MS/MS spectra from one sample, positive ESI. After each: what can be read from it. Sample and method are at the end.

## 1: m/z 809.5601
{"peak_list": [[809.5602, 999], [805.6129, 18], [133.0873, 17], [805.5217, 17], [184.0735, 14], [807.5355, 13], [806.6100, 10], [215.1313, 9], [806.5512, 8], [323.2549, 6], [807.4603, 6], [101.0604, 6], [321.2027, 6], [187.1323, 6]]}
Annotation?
Unknown. tR 406 s.

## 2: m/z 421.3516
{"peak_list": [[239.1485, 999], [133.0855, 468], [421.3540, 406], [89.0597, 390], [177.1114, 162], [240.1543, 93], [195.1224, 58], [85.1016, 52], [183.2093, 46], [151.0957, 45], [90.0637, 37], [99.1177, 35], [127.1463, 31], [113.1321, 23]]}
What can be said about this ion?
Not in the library, but it fragments like Laureth-5 (CCCCCCCCCCCCOCCOCCOCCOCCOCCO) offset by +14.0157 = +CH2. Likely C23H48O6, observed as [M+H]+. Most simply one more CH2 (methylated form or homolog), position undetermined. The link is tentative. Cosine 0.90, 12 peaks. tR 402 s.
Fragment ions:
421.3540: precursor
239.1485: C10H23O6+ (loss of C13H26)
195.1224: C8H19O5+
151.0957: C6H15O4+
113.1321: C8H17+
99.1177: C7H15+
85.1016: C6H13+

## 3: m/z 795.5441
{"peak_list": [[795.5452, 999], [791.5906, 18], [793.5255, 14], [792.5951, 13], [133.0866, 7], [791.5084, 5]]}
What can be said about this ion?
No confident match or formula. tR 381 s.

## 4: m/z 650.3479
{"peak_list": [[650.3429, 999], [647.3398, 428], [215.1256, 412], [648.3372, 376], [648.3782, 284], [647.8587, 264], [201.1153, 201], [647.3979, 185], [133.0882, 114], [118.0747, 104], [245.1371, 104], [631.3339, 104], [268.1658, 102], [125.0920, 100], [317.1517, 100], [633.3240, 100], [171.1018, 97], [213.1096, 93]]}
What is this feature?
No confident match or formula. tR 268 s.
